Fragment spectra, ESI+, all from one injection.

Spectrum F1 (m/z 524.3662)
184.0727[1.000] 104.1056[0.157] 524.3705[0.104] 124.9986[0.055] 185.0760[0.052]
LPC 18:0, C26H54NO7P, [M+H]+; lysophosphatidylcholine by its class-specific fragments. Observed at 420 s.
Fragment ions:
  104.1056 = C5H14NO+
  124.9986 = C2H6O4P+
  184.0727 = C5H15NO4P+
  524.3705 = C26H55NO7P+ (precursor)

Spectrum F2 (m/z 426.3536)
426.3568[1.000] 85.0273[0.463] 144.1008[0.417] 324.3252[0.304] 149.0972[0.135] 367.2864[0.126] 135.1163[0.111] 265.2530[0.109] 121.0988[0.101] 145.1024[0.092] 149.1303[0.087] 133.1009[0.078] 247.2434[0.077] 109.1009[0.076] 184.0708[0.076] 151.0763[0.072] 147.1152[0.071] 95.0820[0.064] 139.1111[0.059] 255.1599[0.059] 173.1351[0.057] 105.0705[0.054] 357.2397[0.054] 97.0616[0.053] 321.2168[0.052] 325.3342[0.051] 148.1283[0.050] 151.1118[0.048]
The ion is C25H48NO4+. Observed at 421 s.
Fragment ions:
  85.0273 = C4H5O2+
  109.1009 = C8H13+
  133.1009 = C10H13+
  135.1163 = C10H15+
  139.1111 = C9H15O+
  144.1008 = C7H14NO2+
  147.1152 = C11H15+
  151.1118 = C10H15O+
  324.3252 = C21H42NO+
  426.3568 = C25H48NO4+ (precursor)

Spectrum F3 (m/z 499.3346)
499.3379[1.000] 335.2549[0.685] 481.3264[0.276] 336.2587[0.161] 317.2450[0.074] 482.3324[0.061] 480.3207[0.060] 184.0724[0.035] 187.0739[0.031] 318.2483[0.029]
Likely formula C29H48O5 ([M+Na]+, ion C29H48NaO5+). Observed at 427 s.
Fragment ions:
  187.0739 = C12H11O2+
  335.2549 = C19H36NaO3+
  481.3264 = C29H46NaO4+ (loss of H2O)
  499.3379 = C29H48NaO5+ (precursor)
Candidates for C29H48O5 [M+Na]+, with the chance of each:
  CC1=C(C)C(=O)C(CCC(C)(O)CCCC(C)CCCC(C)CCCC(C)C(=O)O)=C(C)C1=O: 0.20
  Cc1c(C)c2c(c(C)c1O)CCC(C)(CCCC(C)CCCC(C)(O)CCCC(C)C(=O)O)O2 (in silico): 0.14
  not listed: 0.66

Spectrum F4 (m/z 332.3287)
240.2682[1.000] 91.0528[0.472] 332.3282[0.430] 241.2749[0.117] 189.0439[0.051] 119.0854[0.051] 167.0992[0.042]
[M]+ of C23H42N: Benzyl-dimethyl-tetradecylammonium, CCCCCCCCCCCCCC[N+](C)(C)Cc1ccccc1, or an isomer much like it. Observed at 429 s.
Fragment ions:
  119.0854 = C9H11+
  240.2682 = C16H34N+ (loss of C7H8)
  332.3282 = C23H42N+ (precursor)
Candidates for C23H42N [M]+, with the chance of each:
  Benzyl-dimethyl-tetradecylammonium, CCCCCCCCCCCCCC[N+](C)(C)Cc1ccccc1: 0.48
  not listed: 0.52

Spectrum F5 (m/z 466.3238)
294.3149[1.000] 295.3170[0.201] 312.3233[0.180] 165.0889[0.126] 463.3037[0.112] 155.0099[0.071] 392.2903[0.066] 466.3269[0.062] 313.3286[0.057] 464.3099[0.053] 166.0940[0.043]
Likely formula C23H48NO6P ([M+H]+, ion C23H49NO6P+). Observed at 436 s.
Fragment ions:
  155.0099 = C3H8O5P+
  294.3149 = C20H40N+
  312.3233 = C20H42NO+
  392.2903 = C20H43NO4P+ (loss of C3H6O2)
  466.3269 = C23H49NO6P+ (precursor)
Candidates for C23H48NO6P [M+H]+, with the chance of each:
  CCCCCCCCC=CCCCCCCCCNCCOP(=O)(O)OCC(O)CO (in silico): 0.09
  not listed: 0.91

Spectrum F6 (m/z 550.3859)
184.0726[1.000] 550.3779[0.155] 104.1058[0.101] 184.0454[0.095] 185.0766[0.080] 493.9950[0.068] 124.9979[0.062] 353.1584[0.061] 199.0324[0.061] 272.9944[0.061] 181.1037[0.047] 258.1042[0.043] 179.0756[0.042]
Fragments are those of a lysophosphatidylcholine. Mass fits LPC 20:1, C28H56NO7P, as [M+H]+. Double-bond position and branching are not determined. Observed at 440 s.
Fragment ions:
  104.1058 = C5H14NO+
  184.0726 = C5H15NO4P+
  550.3779 = C28H57NO7P+ (precursor)

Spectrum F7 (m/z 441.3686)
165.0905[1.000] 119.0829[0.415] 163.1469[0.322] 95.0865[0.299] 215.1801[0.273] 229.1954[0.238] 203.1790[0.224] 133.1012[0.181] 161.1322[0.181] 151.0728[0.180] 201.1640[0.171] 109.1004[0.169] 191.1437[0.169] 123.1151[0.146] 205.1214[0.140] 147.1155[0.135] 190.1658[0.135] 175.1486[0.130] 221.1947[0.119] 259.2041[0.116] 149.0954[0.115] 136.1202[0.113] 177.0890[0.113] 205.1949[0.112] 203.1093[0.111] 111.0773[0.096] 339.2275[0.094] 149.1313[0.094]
The ion is C30H49O2+. Likely class: Prenol lipids. Observed at 446 s.
Fragment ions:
  109.1004 = C8H13+
  133.1012 = C10H13+
  147.1155 = C11H15+
  149.0954 = C10H13O+
  149.1313 = C11H17+
  161.1322 = C12H17+
  163.1469 = C12H19+
  165.0905 = C10H13O2+
  203.1790 = C15H23+
  205.1214 = C13H17O2+
  205.1949 = C15H25+
  259.2041 = C18H27O+

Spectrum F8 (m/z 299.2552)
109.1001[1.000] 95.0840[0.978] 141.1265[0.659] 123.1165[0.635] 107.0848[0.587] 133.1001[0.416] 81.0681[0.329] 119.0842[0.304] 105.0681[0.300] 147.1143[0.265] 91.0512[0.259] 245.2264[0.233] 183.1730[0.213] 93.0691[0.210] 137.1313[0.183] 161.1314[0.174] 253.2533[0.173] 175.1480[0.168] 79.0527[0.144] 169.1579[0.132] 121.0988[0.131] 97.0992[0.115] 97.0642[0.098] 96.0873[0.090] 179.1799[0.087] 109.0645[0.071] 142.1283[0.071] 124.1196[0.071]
Likely formula C18H34O3 ([M+H]+, ion C18H35O3+). Likely class: Fatty Acyls. Observed at 450 s.
Fragment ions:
  93.0691 = C7H9+
  97.0642 = C6H9O+
  107.0848 = C8H11+
  109.0645 = C7H9O+
  109.1001 = C8H13+
  119.0842 = C9H11+
  123.1165 = C9H15+
  133.1001 = C10H13+
  137.1313 = C10H17+
  141.1265 = C9H17O+
  161.1314 = C12H17+
  169.1579 = C11H21O+
  183.1730 = C12H23O+
  245.2264 = C18H29+ (loss of 3 H2O)
Candidates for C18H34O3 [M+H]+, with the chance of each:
  10-Oxooctadecanoic acid, CCCCCCCCC(=O)CCCCCCCCC(=O)O: 0.40
  not listed: 0.60

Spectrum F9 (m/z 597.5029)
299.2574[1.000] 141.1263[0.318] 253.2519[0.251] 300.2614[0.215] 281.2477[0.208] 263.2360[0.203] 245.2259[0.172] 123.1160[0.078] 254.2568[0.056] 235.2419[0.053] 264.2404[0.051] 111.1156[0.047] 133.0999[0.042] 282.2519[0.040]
The ion is C36H69O6+. Observed at 452 s.
Fragment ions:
  111.1156 = C8H15+
  123.1160 = C9H15+
  133.0999 = C10H13+
  141.1263 = C9H17O+
  235.2419 = C17H31+
  245.2259 = C18H29+
  253.2519 = C17H33O+
  263.2360 = C18H31O+
  281.2477 = C18H33O2+
  299.2574 = C18H35O3+

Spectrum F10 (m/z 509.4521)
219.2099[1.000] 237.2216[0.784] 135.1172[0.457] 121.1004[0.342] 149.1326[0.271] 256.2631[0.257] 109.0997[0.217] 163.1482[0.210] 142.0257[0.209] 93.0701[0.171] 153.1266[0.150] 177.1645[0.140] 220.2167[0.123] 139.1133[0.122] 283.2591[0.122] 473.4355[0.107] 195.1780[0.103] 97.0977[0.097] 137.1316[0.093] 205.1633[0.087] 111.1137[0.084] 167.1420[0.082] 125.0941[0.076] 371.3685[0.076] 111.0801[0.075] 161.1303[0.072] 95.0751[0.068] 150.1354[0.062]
The ion is C32H61O4+. Observed at 521 s.
Fragment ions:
  93.0701 = C7H9+
  111.0801 = C7H11O+
  121.1004 = C9H13+
  135.1172 = C10H15+
  137.1316 = C10H17+
  149.1326 = C11H17+
  153.1266 = C10H17O+
  163.1482 = C12H19+
  167.1420 = C11H19O+
  219.2099 = C16H27+
  473.4355 = C32H57O2+ (loss of 2 H2O)

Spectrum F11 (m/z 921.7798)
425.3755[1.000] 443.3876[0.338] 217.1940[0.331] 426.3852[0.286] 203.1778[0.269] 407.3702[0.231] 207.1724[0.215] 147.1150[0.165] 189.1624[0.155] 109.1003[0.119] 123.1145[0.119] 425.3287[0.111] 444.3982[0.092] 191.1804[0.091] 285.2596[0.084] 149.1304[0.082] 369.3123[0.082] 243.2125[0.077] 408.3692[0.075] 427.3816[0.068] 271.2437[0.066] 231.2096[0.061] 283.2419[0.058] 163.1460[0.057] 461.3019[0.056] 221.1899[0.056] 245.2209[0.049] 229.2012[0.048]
The ion is C60H105O6+. Likely class: Prenol lipids. Observed at 529 s.
Fragment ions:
  109.1003 = C8H13+
  189.1624 = C14H21+
  203.1778 = C15H23+
  217.1940 = C16H25+
  221.1899 = C15H25O+
  231.2096 = C17H27+
  283.2419 = C21H31+
  369.3123 = C26H41O+
  425.3755 = C30H49O+
  426.3852 = C30H50O+•
  443.3876 = C30H51O2+
  461.3019 = C31H41O3+
Candidates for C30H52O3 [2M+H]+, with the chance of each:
  Protopanaxadiol, CC(C)=CCCC(C)(O)C1CCC2(C)C1C(O)CC1C3(C)CCC(O)C(C)(C)C3CCC12C: 0.30
  Neopanaxadiol, CC(=CCCC(C)(C)O)C1CCC2(C)C1C(O)CC1C3(C)CCC(O)C(C)(C)C3CCC12C: 0.17
  Panaxadiol, CC1(C)CCCC(C)(C2CCC3(C)C2C(O)CC2C4(C)CCC(O)C(C)(C)C4CCC23C)O1: 0.09
  not listed: 0.44

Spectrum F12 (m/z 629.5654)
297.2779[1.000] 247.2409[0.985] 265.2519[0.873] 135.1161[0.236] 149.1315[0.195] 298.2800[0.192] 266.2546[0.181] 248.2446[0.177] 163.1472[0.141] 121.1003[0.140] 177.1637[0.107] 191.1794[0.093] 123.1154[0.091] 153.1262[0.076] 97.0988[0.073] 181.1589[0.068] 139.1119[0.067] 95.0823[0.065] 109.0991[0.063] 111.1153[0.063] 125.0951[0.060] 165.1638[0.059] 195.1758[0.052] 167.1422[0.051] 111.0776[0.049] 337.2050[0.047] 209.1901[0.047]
The ion is C38H77O6+. Observed at 561 s.
Fragment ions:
  121.1003 = C9H13+
  123.1154 = C9H15+
  125.0951 = C8H13O+
  135.1161 = C10H15+
  139.1119 = C9H15O+
  149.1315 = C11H17+
  153.1262 = C10H17O+
  163.1472 = C12H19+
  165.1638 = C12H21+
  167.1422 = C11H19O+
  177.1637 = C13H21+
  181.1589 = C12H21O+
  191.1794 = C14H23+
  209.1901 = C14H25O+
  247.2409 = C18H31+
  265.2519 = C18H33O+
  297.2779 = C19H37O2+

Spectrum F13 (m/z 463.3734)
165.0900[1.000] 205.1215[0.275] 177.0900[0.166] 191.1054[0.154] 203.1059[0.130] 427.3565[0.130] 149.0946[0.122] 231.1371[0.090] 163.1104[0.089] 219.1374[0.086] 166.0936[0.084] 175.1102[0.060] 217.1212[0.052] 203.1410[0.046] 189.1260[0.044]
Likely formula C29H50O4 ([M+H]+, ion C29H51O4+). Observed at 579 s.
Fragment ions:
  149.0946 = C10H13O+
  163.1104 = C11H15O+
  165.0900 = C10H13O2+
  175.1102 = C12H15O+
  177.0900 = C11H13O2+
  189.1260 = C13H17O+
  191.1054 = C12H15O2+
  203.1059 = C13H15O2+
  205.1215 = C13H17O2+
  217.1212 = C14H17O2+
  219.1374 = C14H19O2+
  231.1371 = C15H19O2+
  427.3565 = C29H47O2+ (loss of 2 H2O)
Candidates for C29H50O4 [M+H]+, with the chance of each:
  Cc1c(C)c2c(c(C)c1O)CCC(C)(CCCC(C)CCCC(C)(O)CCCC(C)(C)O)O2: 0.22
  Cc1c(C)c2c(c(C)c1O)CCC(C)(CCCC(C)CC(O)CC(C)CCCC(C)(C)O)O2: 0.05
  CC1=C(C)C(=O)C(CCC(C)(O)CCCC(C)CCCC(C)CCCC(C)CO)=C(C)C1=O: 0.04
  not listed: 0.69

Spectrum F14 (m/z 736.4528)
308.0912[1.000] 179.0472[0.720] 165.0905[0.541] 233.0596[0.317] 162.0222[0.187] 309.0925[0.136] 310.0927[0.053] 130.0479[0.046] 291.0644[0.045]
Likely formula C39H65N3O8S ([M+H]+, ion C39H66N3O8S+). Observed at 579 s.
Fragment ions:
  162.0222 = C5H8NO3S+
  165.0905 = C10H13O2+
  179.0472 = C5H11N2O3S+
  233.0596 = C16H9O2+
  310.0927 = C11H20NO7S+

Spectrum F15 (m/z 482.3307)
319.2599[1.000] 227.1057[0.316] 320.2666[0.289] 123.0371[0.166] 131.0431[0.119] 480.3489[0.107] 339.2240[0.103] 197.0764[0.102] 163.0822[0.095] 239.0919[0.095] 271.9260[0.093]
Not annotated. Observed at 629 s.

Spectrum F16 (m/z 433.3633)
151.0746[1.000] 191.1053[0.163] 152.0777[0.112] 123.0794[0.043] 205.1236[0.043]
Likely formula C28H48O3 ([M+H]+, ion C28H49O3+). Observed at 651 s.
Fragment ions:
  123.0794 = C8H11O+
  151.0746 = C9H11O2+
  191.1053 = C12H15O2+
Candidates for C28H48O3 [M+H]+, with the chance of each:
  13'-Hydroxy-gamma-tocopherol, Cc1c(O)cc2c(c1C)OC(C)(CCCC(C)CCCC(C)CCCC(C)CO)CC2: 0.30
  Cc1cc(O)c(C)c2c1OC(C)(CCCC(C)CCCC(C)CCCC(C)CO)CC2 (in silico): 0.04
  not listed: 0.66

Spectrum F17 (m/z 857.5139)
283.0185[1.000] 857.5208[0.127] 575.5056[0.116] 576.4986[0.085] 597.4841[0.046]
Likely formula C43H79O13P ([M+Na]+, ion C43H79NaO13P+). Likely class: Glycerophospholipids. Observed at 723 s.
Fragment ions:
  283.0185 = C6H13NaO9P+
  857.5208 = C43H79NaO13P+ (precursor)

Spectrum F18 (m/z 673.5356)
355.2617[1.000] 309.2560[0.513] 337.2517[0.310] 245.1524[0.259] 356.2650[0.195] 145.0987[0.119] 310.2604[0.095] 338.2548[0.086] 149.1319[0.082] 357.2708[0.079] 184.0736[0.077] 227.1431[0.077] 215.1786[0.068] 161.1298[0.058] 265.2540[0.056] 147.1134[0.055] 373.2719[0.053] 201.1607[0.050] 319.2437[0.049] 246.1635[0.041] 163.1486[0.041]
Likely formula C42H72O6 ([M+H]+, ion C42H73O6+). Observed at 763 s.
Fragment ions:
  149.1319 = C11H17+
  215.1786 = C16H23+
  227.1431 = C16H19O+
  245.1524 = C16H21O2+
  309.2560 = C23H33+
  337.2517 = C24H33O+
  355.2617 = C24H35O2+
  373.2719 = C24H37O3+
Candidates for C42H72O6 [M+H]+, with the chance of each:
  CCCCCCC(O)CCCCCCCCCCC(=O)OC1CCC2(C)C(CCC3C2CC(=O)C2(C)C(C(C)CCC(=O)O)CCC32)C1 (in silico): 0.09
  CCCCCCCCC=CCCCCCCCC(=O)OC1CCC2(C)C(C1)CC(O)C1C2CC(O)C2(C)C(C(C)CCC(=O)O)CCC12: 0.07
  not listed: 0.84

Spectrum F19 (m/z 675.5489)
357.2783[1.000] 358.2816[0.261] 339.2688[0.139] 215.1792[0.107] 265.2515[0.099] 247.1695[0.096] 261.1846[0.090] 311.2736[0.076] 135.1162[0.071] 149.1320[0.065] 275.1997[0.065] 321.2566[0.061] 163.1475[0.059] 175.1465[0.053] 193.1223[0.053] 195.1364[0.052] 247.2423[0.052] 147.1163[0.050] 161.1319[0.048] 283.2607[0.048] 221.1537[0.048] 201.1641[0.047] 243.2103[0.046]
The ion is C42H75O6+. Observed at 797 s.
Fragment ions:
  135.1162 = C10H15+
  147.1163 = C11H15+
  149.1320 = C11H17+
  161.1319 = C12H17+
  163.1475 = C12H19+
  175.1465 = C13H19+
  193.1223 = C12H17O2+
  195.1364 = C12H19O2+
  215.1792 = C16H23+
  221.1537 = C14H21O2+
  243.2103 = C18H27+
  261.1846 = C17H25O2+
  265.2515 = C18H33O+
  275.1997 = C18H27O2+
  283.2607 = C18H35O2+
  311.2736 = C23H35+
  321.2566 = C24H33+
  357.2783 = C24H37O2+

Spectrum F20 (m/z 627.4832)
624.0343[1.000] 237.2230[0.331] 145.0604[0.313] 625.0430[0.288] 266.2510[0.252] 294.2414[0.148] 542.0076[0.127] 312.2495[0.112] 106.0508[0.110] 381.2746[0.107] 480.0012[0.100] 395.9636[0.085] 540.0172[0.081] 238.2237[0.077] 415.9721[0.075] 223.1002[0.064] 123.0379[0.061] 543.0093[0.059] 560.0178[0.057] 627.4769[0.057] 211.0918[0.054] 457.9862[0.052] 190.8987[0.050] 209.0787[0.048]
Unknown. Observed at 804 s.

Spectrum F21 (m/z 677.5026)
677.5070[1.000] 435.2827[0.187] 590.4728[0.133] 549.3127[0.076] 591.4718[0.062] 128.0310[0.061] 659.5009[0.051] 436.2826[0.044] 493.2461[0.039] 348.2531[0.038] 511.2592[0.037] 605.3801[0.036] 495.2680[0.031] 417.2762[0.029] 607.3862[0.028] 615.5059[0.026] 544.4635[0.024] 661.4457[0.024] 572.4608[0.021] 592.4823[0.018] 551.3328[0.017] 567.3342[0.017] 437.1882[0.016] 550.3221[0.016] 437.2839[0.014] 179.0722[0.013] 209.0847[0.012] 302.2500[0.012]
Likely formula C37H70N2O7 ([M+Na]+, ion C37H70N2NaO7+). Another ion of the same compound would help confirm this. Observed at 845 s.
Fragment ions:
  128.0310 = C3H7NNaO3+
  348.2531 = C21H34NO3+
  435.2827 = C22H40N2NaO5+
  572.4608 = C34H63NNaO4+
  591.4718 = C35H63N2O5+ (loss of C2H7NaO2)
  615.5059 = C36H68N2NaO4+ (loss of CH2O3)
  677.5070 = C37H70N2NaO7+ (precursor)

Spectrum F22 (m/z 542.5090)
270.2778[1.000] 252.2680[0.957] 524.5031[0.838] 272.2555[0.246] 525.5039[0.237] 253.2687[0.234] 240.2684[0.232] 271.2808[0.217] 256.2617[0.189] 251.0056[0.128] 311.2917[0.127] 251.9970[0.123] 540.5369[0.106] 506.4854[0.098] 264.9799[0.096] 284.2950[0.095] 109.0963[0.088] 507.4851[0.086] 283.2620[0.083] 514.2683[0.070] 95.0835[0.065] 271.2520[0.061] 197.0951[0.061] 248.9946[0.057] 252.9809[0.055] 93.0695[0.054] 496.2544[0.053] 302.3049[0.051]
Likely formula C33H67NO4 ([M+H]+, ion C33H68NO4+). Observed at 851 s.
Fragment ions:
  93.0695 = C7H9+
  240.2684 = C16H34N+
  252.2680 = C17H34N+
  256.2617 = C16H34NO+
  270.2778 = C17H36NO+
  283.2620 = C18H35O2+
  284.2950 = C18H38NO+
  302.3049 = C18H40NO2+
  311.2917 = C20H39O2+
  524.5031 = C33H66NO3+ (loss of H2O)

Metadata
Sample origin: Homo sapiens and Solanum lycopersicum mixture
Acquired on: maXis
Run details: material: mixture of human serum (NIST SRM 1950), human fecal extracts and tomato seedling extract; extract: 70/30 methanol/water, SPE Oasis HLB; serum percent: 50
Study: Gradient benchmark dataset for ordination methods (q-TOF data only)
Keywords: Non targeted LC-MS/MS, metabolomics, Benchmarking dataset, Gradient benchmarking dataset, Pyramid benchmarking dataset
